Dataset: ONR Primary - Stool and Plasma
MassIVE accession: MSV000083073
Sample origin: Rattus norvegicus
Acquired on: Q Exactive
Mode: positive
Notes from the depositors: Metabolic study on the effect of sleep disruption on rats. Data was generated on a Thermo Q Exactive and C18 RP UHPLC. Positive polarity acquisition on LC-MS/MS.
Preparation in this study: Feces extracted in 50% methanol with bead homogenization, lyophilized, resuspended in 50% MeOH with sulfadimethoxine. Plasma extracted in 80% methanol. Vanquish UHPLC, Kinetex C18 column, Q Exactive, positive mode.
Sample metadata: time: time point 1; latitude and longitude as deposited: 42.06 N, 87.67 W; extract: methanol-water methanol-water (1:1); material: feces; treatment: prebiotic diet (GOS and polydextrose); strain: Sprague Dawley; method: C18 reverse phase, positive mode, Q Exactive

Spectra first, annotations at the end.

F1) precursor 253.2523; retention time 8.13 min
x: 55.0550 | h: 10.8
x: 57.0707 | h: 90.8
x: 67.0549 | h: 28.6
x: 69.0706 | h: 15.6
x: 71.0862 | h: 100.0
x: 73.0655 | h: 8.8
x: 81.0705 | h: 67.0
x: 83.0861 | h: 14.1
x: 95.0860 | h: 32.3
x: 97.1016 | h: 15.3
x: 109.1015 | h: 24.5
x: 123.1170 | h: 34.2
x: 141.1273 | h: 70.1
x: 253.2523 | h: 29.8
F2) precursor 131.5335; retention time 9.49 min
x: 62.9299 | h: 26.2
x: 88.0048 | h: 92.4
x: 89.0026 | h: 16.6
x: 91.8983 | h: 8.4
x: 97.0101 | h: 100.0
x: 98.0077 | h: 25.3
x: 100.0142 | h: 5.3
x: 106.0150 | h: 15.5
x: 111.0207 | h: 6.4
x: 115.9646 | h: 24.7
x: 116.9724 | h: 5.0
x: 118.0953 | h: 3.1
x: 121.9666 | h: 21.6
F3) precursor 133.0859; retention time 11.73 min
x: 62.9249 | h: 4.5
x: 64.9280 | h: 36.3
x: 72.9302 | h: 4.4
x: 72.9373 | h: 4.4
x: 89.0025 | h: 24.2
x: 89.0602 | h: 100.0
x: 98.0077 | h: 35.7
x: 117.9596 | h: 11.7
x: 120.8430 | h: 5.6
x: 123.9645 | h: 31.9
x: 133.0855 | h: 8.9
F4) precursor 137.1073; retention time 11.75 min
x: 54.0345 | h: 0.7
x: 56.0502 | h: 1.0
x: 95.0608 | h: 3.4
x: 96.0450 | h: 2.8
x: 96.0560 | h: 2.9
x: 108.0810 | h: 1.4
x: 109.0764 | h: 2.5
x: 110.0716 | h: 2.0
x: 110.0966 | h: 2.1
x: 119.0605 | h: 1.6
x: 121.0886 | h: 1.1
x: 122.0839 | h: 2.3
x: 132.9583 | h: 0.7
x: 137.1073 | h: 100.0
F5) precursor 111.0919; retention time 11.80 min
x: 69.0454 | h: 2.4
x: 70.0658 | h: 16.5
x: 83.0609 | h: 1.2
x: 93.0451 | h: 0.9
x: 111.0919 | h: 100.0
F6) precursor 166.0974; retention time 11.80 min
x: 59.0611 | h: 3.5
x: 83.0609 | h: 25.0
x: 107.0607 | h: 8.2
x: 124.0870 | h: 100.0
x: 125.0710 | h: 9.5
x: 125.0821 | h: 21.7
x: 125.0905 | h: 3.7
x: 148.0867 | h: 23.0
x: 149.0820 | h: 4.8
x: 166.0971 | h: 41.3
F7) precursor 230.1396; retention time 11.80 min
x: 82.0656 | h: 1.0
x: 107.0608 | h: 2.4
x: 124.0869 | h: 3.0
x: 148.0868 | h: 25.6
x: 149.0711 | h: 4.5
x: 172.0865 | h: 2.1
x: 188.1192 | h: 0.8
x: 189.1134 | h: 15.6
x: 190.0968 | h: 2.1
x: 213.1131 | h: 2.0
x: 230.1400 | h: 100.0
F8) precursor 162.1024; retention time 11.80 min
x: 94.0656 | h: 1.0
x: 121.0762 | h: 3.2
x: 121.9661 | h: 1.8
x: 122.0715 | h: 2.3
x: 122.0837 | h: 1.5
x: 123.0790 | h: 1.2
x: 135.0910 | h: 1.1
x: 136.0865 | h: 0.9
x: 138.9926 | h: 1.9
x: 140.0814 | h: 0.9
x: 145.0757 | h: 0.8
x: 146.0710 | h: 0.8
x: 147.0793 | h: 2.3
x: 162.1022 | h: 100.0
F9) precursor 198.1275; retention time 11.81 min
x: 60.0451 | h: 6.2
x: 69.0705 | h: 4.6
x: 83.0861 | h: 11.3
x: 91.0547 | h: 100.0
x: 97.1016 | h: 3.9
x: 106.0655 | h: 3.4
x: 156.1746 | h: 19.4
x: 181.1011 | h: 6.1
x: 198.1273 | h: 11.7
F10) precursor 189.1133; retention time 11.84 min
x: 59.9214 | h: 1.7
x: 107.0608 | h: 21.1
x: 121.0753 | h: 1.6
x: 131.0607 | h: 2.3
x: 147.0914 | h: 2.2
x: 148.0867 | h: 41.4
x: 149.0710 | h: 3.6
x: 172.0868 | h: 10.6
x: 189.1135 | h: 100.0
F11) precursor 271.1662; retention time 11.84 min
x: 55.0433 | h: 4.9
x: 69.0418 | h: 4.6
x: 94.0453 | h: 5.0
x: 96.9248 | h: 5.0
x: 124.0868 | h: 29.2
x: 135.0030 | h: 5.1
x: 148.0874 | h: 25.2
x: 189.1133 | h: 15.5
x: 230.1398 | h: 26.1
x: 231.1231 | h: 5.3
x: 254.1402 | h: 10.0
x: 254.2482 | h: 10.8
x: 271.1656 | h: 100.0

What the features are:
F1 (253.2523): The ion is C17H33O+. (p = 1.00).
Assigned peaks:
55.0550 = C4H7+ loss of C13H26O
57.0707 = C4H9+ loss of C13H24O
67.0549 = C5H7+ loss of C12H26O
69.0706 = C5H9+ loss of C12H24O
71.0862 = C5H11+ loss of C12H22O
73.0655 = C4H9O+ loss of C13H24
81.0705 = C6H9+ loss of C11H24O
83.0861 = C6H11+ loss of C11H22O
95.0860 = C7H11+ loss of C10H22O
97.1016 = C7H13+ loss of C10H20O
109.1015 = C8H13+ loss of C9H20O
123.1170 = C9H15+ loss of C8H18O
141.1273 = C9H17O+ loss of C8H16
253.2523 = C17H33O+ precursor
F2 (131.5335): No annotation.
F3 (133.0859): No annotation.
F4 (137.1073): The ion is C8H13N2+. (p = 1.00).
Possible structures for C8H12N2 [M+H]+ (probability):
2-Isopropyl-5-methylpyrazine, Cc1cnc(C(C)C)cn1 (0.15)
N,n-dimethyl-1,4-phenylenediamine, CN(C)c1ccc(N)cc1 (0.06)
2-ethyl-3,5-dimethylpyrazine, CCc1ncc(C)nc1C (0.04)
2,3,5,6-Tetramethylpyrazine, Cc1nc(C)c(C)nc1C (0.04)
none of these (0.71)
Assigned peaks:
54.0345 = C3H4N+ loss of C5H9N
56.0502 = C3H6N+ loss of C5H7N
95.0608 = C5H7N2+ loss of C3H6
108.0810 = C7H10N+ loss of CH3N
109.0764 = C6H9N2+ loss of C2H4
110.0966 = C7H12N+ loss of HCN
121.0886 = C8H11N+•
122.0839 = C7H10N2+•
137.1073 = C8H13N2+ precursor
F5 (111.0919): The ion is C6H11N2+.
Assigned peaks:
69.0454 = C3H5N2+ loss of C3H6
70.0658 = C4H8N+ loss of C2H3N
83.0609 = C4H7N2+ loss of C2H4
111.0919 = C6H11N2+ precursor
F6 (166.0974): The ion is C8H12N3O+.
Assigned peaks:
83.0609 = C4H7N2+ loss of C4H5NO
107.0607 = C6H7N2+ loss of C2H5NO
124.0870 = C6H10N3+ loss of C2H2O
125.0710 = C6H9N2O+ loss of C2H3N
148.0867 = C8H10N3+ loss of H2O
166.0971 = C8H12N3O+ precursor
F7 (230.1396): The ion is C12H16N5+. Likely class: Diazines. (p = 1.00).
Assigned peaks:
82.0656 = C5H8N+ loss of C7H8N4
107.0608 = C6H7N2+ loss of C6H9N3
124.0869 = C6H10N3+ loss of C6H6N2
148.0868 = C8H10N3+ loss of C4H6N2
172.0865 = C10H10N3+ loss of C2H6N2
189.1134 = C10H13N4+ loss of C2H3N
213.1131 = C12H13N4+ loss of NH3
230.1400 = C12H16N5+ precursor
F8 (162.1024): The ion is C9H12N3+. (p = 1.00).
Assigned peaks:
94.0656 = C6H8N+ loss of C3H4N2
121.0762 = C7H9N2+ loss of C2H3N
122.0715 = C6H8N3+ loss of C3H4
122.0837 = C7H10N2+•
123.0790 = C6H9N3+•
136.0865 = C7H10N3+ loss of C2H2
145.0757 = C9H9N2+ loss of NH3
146.0710 = C8H8N3+ loss of CH4
147.0793 = C8H9N3+•
162.1022 = C9H12N3+ precursor
F9 (198.1275): The ion is C14H16N+. Likely class: Benzene and substituted derivatives. (p = 1.00).
Assigned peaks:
69.0705 = C5H9+ loss of C9H7N
83.0861 = C6H11+ loss of C8H5N
91.0547 = C7H7+ loss of C7H9N
181.1011 = C14H13+ loss of NH3
198.1273 = C14H16N+ precursor
F10 (189.1133): The ion is C10H13N4+. Possibly formed in the source.
Assigned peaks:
107.0608 = C6H7N2+ loss of C4H6N2
131.0607 = C8H7N2+ loss of C2H6N2
147.0914 = C9H11N2+ loss of CH2N2
148.0867 = C8H10N3+ loss of C2H3N
172.0868 = C10H10N3+ loss of NH3
189.1135 = C10H13N4+ precursor
F11 (271.1662): The ion is C14H19N6+. This ion alone may not settle the call. (p = 0.98).
Assigned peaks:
124.0868 = C6H10N3+ loss of C8H9N3
148.0874 = C8H10N3+ loss of C6H9N3
189.1133 = C10H13N4+ loss of C4H6N2
230.1398 = C12H16N5+ loss of C2H3N
254.1402 = C14H16N5+ loss of NH3
271.1656 = C14H19N6+ precursor
